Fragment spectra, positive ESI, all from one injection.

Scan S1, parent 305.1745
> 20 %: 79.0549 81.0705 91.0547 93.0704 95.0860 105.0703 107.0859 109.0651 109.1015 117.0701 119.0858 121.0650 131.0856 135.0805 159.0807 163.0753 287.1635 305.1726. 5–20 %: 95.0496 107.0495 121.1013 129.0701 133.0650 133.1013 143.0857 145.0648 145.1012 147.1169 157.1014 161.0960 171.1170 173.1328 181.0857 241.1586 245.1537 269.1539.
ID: No annotation. Elutes at 9.2 min.

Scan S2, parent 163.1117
> 20 %: 79.0549 [C6H7+ (loss of C5H8O)] 81.0705 [C6H9+ (loss of C5H6O)] 91.0548 [C7H7+ (loss of C4H8O)] 93.0704 [C7H9+ (loss of C4H6O)] 95.0496 [C6H7O+ (loss of C5H8)] 105.0703 [C8H9+ (loss of C3H6O)] 117.0702 [C9H9+ (loss of C2H6O)] 121.1014 [C9H13+ (loss of C2H2O)] 145.1012 [C11H13+ (loss of H2O)] 163.1118 [precursor]. 5–20 %: 83.0498 [C5H7O+ (loss of C6H8)] 107.0859 [C8H11+ (loss of C3H4O)] 119.0858 [C9H11+ (loss of C2H4O)] 121.0650 [C8H9O+ (loss of C3H6)] 130.0778 [C10H10+•] 143.0856. ≤ 5 %: 95.0860 [C7H11+ (loss of C4H4O)] 115.0545 135.0807 135.1168 [C10H15+ (loss of CO)].
ID: Ion formula C11H15O+; adduct and structure open. Confidence 1.00. Elutes at 9.4 min.

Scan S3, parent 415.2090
> 20 %: 143.0105 [C7H4NaO2+] 199.0732 [C11H12NaO2+] 243.0991 [C13H16NaO3+ (loss of C9H16O3)] 257.1151 [C14H18NaO3+ (loss of C8H14O3)] 353.2087 [C21H30NaO3+ (loss of CH2O3)] 415.2082 [precursor]. 5–20 %: 79.0548 [C6H7+] 81.0705 [C6H9+] 83.0862 [C6H11+] 91.0548 [C7H7+] 93.0704 [C7H9+] 95.0496 [C6H7O+] 95.0860 [C7H11+] 98.9846 101.0967 [C6H13O+] 105.0704 [C8H9+] 107.0858 [C8H11+] 109.0653 [C7H9O+] 109.1015 [C8H13+] 117.0700 [C9H9+] 119.0860 [C9H11+] 125.0000 131.0858 [C10H11+] 133.1013 [C10H13+] 143.0858 [C11H11+] 145.1011 [C11H13+] 229.0631 297.1469 [C17H22NaO3+ (loss of C5H10O3)] 299.1620 [C17H24NaO3+ (loss of C5H8O3)] 312.2902 343.1523 [C18H24NaO5+ (loss of C4H8O)] 377.2293 379.1281 379.1837 383.2226 397.1957.
ID: Ion formula C22H32NaO6+; adduct and structure open. Confidence 0.90. Elutes at 9.0 min.
Candidates for C22H32O6 [M+Na]+, with the chance of each: Blinin, CC(=O)OCC12CCC(C)C(C)(CCC3=CC(=O)OC3)C1CC(O)C=C2CO: 10% | Ajugarin II, CC(=O)OCC12C(O)CC(C)C(C)(CCC3=CC(=O)OC3)C1CCCC21CO1: 4% | other: 86%

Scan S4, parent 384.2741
> 20 %: 79.0549 [C6H7+] 81.0705 [C6H9+] 91.0548 [C7H7+] 93.0704 [C7H9+] 95.0861 [C7H11+] 99.0445 [C5H7O2+] 101.0602 [C5H9O2+] 105.0703 [C8H9+] 117.0702 [C9H9+] 119.0858 [C9H11+] 129.0549 [C6H9O3+] 129.0702 [C10H9+] 131.0705 [C6H11O3+] 131.0857 [C10H11+] 133.1013 [C10H13+] 139.0755 [C8H11O2+] 143.0856 [C11H11+] 145.1013 [C11H13+] 187.1481 [C14H19+ (loss of C7H19NO5)]. 5–20 %: 97.0653 [C6H9O+] 107.0859 [C8H11+] 109.0652 [C7H9O+] 109.1016 [C8H13+] 121.1014 [C9H13+] 155.0855 [C12H11+] 157.1011 [C12H13+] 159.1168 [C12H15+] 169.1012 [C13H13+] 171.1166 [C13H15+] 173.1326 [C13H17+] 183.1169 [C14H15+] 185.1325 [C14H17+ (loss of C7H21NO5)] 197.1326 [C15H17+ (loss of C6H21NO5)] 239.1794 [C18H23+ (loss of C3H15NO5)] 263.1796 281.1901 [C20H25O+ (loss of CH13NO4)].
ID: Ion formula C21H38NO5+; adduct and structure open. Confidence 0.99. Elutes at 9.2 min.

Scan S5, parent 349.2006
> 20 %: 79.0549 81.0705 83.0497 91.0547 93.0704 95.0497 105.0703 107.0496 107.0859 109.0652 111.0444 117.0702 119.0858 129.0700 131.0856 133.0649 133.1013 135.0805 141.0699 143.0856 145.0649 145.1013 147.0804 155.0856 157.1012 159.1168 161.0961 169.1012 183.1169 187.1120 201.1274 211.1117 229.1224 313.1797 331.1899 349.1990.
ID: Unassigned. Elutes at 9.0 min.

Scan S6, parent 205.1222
> 20 %: 131.0857 [C10H11+ (loss of C3H6O2)] 159.1169 [C12H15+ (loss of CH2O2)] 205.1224 [precursor]. 5–20 %: 85.0290 91.0548 [C7H7+ (loss of C6H10O2)] 105.0703 [C8H9+ (loss of C5H8O2)] 117.0702 [C9H9+ (loss of C4H8O2)] 119.0858 [C9H11+ (loss of C4H6O2)] 144.0934 145.1013 [C11H13+ (loss of C2H4O2)] 147.0803 [C10H11O+ (loss of C3H6O)] 149.0962 [C10H13O+ (loss of C3H4O)] 163.1118 [C11H15O+ (loss of C2H2O)] 177.1275 [C12H17O+ (loss of CO)] 187.1119 [C13H15O+ (loss of H2O)]. ≤ 5 %: 79.0548 [C6H7+ (loss of C7H10O2)] 81.0706 [C6H9+ (loss of C7H8O2)] 93.0705 [C7H9+ (loss of C6H8O2)] 107.0860 [C8H11+ (loss of C5H6O2)] 109.0651 113.9641 121.0651 [C8H9O+ (loss of C5H8O)] 121.1014 [C9H13+ (loss of C4H4O2)] 129.0703 [C10H9+ (loss of C3H8O2)] 133.1013 [C10H13+ (loss of C3H4O2)] 135.0803 [C9H11O+ (loss of C4H6O)] 135.1168 141.0702 143.0856 [C11H11+ (loss of C2H6O2)] 145.0649 [C10H9O+ (loss of C3H8O)] 149.0598 [C9H9O2+ (loss of C4H8)] 159.0812 [C11H11O+ (loss of C2H6O)] 161.0960 [C11H13O+ (loss of C2H4O)] 161.1325 [C12H17+ (loss of CO2)] 163.0755 [C10H11O2+ (loss of C3H6)] 169.1011 [C13H13+ (loss of 2 H2O)].
ID: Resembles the [M+H-H2O]+ spectrum of parthenolide (C=C1C(=O)OC2C1CCC(C)=CCCC1(C)OC21, m/z 231.1380); the precursor differs by -C2H2. (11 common, 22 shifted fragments) Ion formula C13H17O2+. The scaffold is a hypothesis. Elutes at 9.5 min.

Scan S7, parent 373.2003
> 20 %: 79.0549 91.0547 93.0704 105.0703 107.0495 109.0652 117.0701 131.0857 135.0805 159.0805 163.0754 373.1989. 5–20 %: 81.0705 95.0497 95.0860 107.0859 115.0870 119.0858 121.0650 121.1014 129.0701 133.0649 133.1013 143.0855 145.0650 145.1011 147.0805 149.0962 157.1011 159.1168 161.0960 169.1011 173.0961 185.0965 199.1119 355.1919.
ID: No annotation. Elutes at 9.0 min.

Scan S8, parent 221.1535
> 20 %: 161.1325 [C12H17+ (loss of C2H4O2)] 221.1536 [precursor]. 5–20 %: 119.0858 [C9H11+ (loss of C5H10O2)] 133.1013 [C10H13+ (loss of C4H8O2)] 151.0754 [C9H11O2+ (loss of C5H10)] 163.1117 [C11H15O+ (loss of C3H6O)]. ≤ 5 %: 81.0705 [C6H9+ (loss of C8H12O2)] 85.0290 91.0548 [C7H7+ (loss of C7H14O2)] 93.0704 [C7H9+ (loss of C7H12O2)] 95.0860 [C7H11+ (loss of C7H10O2)] 105.0703 [C8H9+ (loss of C6H12O2)] 107.0859 [C8H11+ (loss of C6H10O2)] 109.0651 [C7H9O+ (loss of C7H12O)] 109.1015 [C8H13+ (loss of C6H8O2)] 121.0650 [C8H9O+ (loss of C6H12O)] 121.1013 [C9H13+ (loss of C5H8O2)] 123.0807 [C8H11O+ (loss of C6H10O)] 123.1171 [C9H15+ (loss of C5H6O2)] 129.0701 135.1168 [C10H15+ (loss of C4H6O2)] 137.0964 143.0855 [C11H11+ (loss of C3H10O2)] 145.1012 [C11H13+ (loss of C3H8O2)] 147.0804 [C10H11O+ (loss of C4H10O)] 147.1169 [C11H15+ (loss of C3H6O2)] 157.1015 [C12H13+ (loss of C2H8O2)] 159.1169 [C12H15+ (loss of C2H6O2)] 161.0964 [C11H13O+ (loss of C3H8O)] 165.0911 [C10H13O2+ (loss of C4H8)] 175.1120 [C12H15O+ (loss of C2H6O)] 175.1481 [C13H19+ (loss of CH2O2)] 179.1431 185.1326 [C14H17+ (loss of 2 H2O)] 189.1273 203.1431 [C14H19O+ (loss of H2O)].
ID: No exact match. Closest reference: Walleminone, C=C1CC(O)C(O)C(C)C(=O)CC2C1CC2(C)C ([M+H-H2O]+ 235.1693), shifted by -14.0157 (-CH2). 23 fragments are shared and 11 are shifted. Ion formula C14H21O2+. The scaffold is a hypothesis. Elutes at 9.5 min.

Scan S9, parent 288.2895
> 20 %: 106.0867 [C4H12NO2+ (loss of C13H26)] 288.2897 [precursor]. 5–20 %: 88.0763 [C4H10NO+] 270.1570. ≤ 5 %: 79.0549 [C6H7+] 85.1017 [C6H13+] 91.0547 105.0703 107.0495 107.0858 108.0528 111.0809 [C7H11O+ (loss of C10H27NO)] 117.0701 119.0859 120.0892 131.0857 132.0889 133.0652 133.1012 134.0683 134.1045 144.0890 147.0805 148.0836 172.0840 173.0961 174.0996 176.1153 186.0995 189.1233 210.1356 227.2006 228.1462 252.1471 270.2783 271.1905.
ID: Ion formula C17H38NO2+; adduct and structure open. Confidence 0.99. Elutes at 9.2 min.
Candidates for C17H34O2 [M+NH4]+, with the chance of each: FA 17:0, CCCCCCCCCCCCCCCCC(=O)O: 30% | Methyl hexadecanoate, CCCCCCCCCCCCCCCC(=O)OC: 28% | other: 42%

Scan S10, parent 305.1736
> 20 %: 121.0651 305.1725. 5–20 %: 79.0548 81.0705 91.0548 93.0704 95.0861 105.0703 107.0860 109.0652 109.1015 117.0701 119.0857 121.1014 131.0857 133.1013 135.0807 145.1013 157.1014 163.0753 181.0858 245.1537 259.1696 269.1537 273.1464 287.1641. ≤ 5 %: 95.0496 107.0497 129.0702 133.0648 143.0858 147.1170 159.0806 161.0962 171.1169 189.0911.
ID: No annotation. Elutes at 9.3 min.

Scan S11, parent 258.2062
> 20 %: 163.1481 [C12H19+ (loss of C2H9NO3)] 180.1747 [C12H22N+ (loss of C2H6O3)] 226.1801 [C13H24NO2+ (loss of CH4O)]. 5–20 %: 81.0705 [C6H9+ (loss of C8H19NO3)] 83.0861 [C6H11+ (loss of C8H17NO3)] 95.0861 [C7H11+ (loss of C7H17NO3)] 97.1016 [C7H13+ (loss of C7H15NO3)] 107.0859 [C8H11+ (loss of C6H17NO3)] 121.1014 [C9H13+ (loss of C5H15NO3)] 173.1326 [C13H17+ (loss of CH11NO3)] 181.1587 [C12H21O+ (loss of C2H7NO2)] 199.1692 [C12H23O2+ (loss of C2H5NO)] 208.1697 [C13H22NO+ (loss of CH6O2)]. ≤ 5 %: 93.0704 [C7H9+ (loss of C7H19NO3)] 97.0652 109.1015 111.0808 198.1851 [C12H24NO+ (loss of C2H4O2)].
ID: Ion formula C14H28NO3+; adduct and structure open. Likely class: Fatty Acyls. Confidence 1.00. Elutes at 9.0 min.

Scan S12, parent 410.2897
> 20 %: 79.0549 [C6H7+] 81.0705 [C6H9+] 89.0603 91.0548 [C7H7+] 93.0704 [C7H9+] 95.0861 [C7H11+] 97.0653 [C6H9O+] 105.0703 [C8H9+] 107.0496 [C7H7O+] 107.0859 [C8H11+] 109.0652 [C7H9O+] 117.0702 [C9H9+] 119.0858 [C9H11+] 121.1015 [C9H13+] 129.0701 [C10H9+] 131.0857 [C10H11+] 133.1012 [C10H13+] 135.0806 [C9H11O+] 141.0699 [C11H9+] 143.0857 [C11H11+] 145.1013 [C11H13+] 147.0805 [C10H11O+] 155.0855 [C12H11+] 157.1012 [C12H13+] 159.1170 [C12H15+] 167.0850 [C13H11+] 169.1012 [C13H13+] 171.1168 [C13H15+] 173.1325 [C13H17+] 181.1011 [C14H13+] 183.1170 [C14H15+] 185.1325 [C14H17+] 195.1216 209.1327 [C16H17+] 211.1481 [C16H19+ (loss of C7H21NO5)] 374.2015.
ID: Ion formula C23H40NO5+; adduct and structure open. Confidence 1.00. Elutes at 9.4 min.

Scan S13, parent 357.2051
> 20 %: 357.2044 [precursor]. 5–20 %: 79.0549 [C6H7+] 81.0705 [C6H9+] 91.0547 [C7H7+] 93.0704 [C7H9+] 95.0496 [C6H7O+] 95.0860 [C7H11+] 105.0703 [C8H9+] 107.0495 [C7H7O+] 107.0858 [C8H11+] 109.0651 [C7H9O+] 117.0702 [C9H9+] 119.0858 [C9H11+] 121.0651 [C8H9O+] 129.0701 [C10H9+] 131.0857 [C10H11+] 133.0650 [C9H9O+] 133.1013 [C10H13+] 135.0805 [C9H11O+] 143.0856 [C11H11+] 145.1012 [C11H13+] 147.0806 [C10H11O+] 155.0855 [C12H11+] 157.1011 [C12H13+] 161.0963 [C11H13O+ (loss of C11H16O3)] 169.1011 [C13H13+ (loss of C9H16O4)] 181.1010 [C14H13+ (loss of C8H16O4)] 183.1168 [C14H15+ (loss of C8H14O4)] 185.0962 [C13H13O+ (loss of C9H16O3)] 321.1838 339.1953 [C22H27O3+ (loss of H2O)]. ≤ 5 %: 141.0701 [C11H9+] 147.1168 [C11H15+] 159.0805 [C11H11O+ (loss of C11H18O3)] 171.1168 [C13H15+ (loss of C9H14O4)] 175.1120 [C12H15O+ (loss of C10H14O3)].
ID: Ion formula C22H29O4+; adduct and structure open. Confidence 1.00. Elutes at 9.3 min.

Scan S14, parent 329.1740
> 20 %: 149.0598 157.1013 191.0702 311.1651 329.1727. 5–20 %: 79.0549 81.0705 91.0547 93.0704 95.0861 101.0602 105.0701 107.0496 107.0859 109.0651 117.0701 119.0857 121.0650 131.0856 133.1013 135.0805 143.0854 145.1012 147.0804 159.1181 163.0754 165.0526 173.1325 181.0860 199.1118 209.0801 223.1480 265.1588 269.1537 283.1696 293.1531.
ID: Unknown. Elutes at 9.1 min.

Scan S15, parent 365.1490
> 20 %: 329.1724 [C18H26NaO4+ (loss of HCl)] 365.1485 [precursor]. 5–20 %: 257.1148 [C14H18NaO3+ (loss of C4H9ClO)] 271.1306 [C15H20NaO3+ (loss of C3H7ClO)]. ≤ 5 %: 79.0549 81.0705 [C6H9+] 91.0547 93.0704 105.0702 107.0859 109.0651 119.0858 133.1012 285.1823 311.1631.
ID: Likely formula C18H27ClO4 ([M+Na]+, ion C18H27ClNaO4+). Confidence 0.95. Elutes at 9.0 min.

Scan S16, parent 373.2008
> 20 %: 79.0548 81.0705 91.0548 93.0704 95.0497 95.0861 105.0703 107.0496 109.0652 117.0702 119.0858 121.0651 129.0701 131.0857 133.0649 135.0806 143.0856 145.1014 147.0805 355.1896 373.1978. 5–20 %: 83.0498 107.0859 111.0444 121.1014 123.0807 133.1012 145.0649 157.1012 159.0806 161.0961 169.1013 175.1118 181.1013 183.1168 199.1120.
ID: Not annotated. Elutes at 9.3 min.

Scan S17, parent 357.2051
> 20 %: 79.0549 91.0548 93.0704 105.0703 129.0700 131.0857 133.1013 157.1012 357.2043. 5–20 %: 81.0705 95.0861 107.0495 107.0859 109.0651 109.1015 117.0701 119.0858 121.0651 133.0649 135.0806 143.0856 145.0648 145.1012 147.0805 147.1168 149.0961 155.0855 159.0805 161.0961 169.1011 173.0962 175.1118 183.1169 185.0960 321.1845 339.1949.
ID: No annotation. Elutes at 9.4 min.

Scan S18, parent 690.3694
> 20 %: 79.0548 [C6H7+] 81.0705 [C6H9+] 85.0290 [C4H5O2+] 91.0395 [C3H7O3+] 91.0548 [C7H7+] 93.0704 [C7H9+] 95.0860 [C7H11+] 97.0289 [C5H5O2+] 104.1074 105.0703 [C8H9+] 107.0859 [C8H11+] 117.0702 [C9H9+] 119.0858 [C9H11+] 121.1014 [C9H13+] 131.0856 [C10H11+] 133.1013 [C10H13+] 135.1169 [C10H15+] 145.0495 [C6H9O4+] 145.1012 [C11H13+] 147.1169 [C11H15+] 159.1168 [C12H15+] 161.1325 [C12H17+] 169.1011 [C13H13+] 173.1325 [C13H17+] 175.1482 [C13H19+] 183.1169 [C14H15+] 213.1638 [C16H21+] 215.1795 [C16H23+] 229.1949 [C17H25+] 239.1793 [C18H23+] 257.1898 [C18H25O+]. 5–20 %: 109.1015 [C8H13+] 157.1012 [C12H13+] 171.1167 [C13H15+] 187.1481 [C14H19+] 197.1326 [C15H17+].
ID: Ion formula C33H56NO14+; adduct and structure open. Likely class: Glycerolipids. Confidence 0.99. Elutes at 9.1 min.

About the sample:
Source given for the study: Lingulodinium
Acquired on: Q Exactive
Study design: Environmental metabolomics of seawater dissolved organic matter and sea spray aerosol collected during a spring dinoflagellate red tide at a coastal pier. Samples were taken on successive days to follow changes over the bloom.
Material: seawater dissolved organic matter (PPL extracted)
Method: positive mode
Setting: coastal pier, red tide bloom
Project: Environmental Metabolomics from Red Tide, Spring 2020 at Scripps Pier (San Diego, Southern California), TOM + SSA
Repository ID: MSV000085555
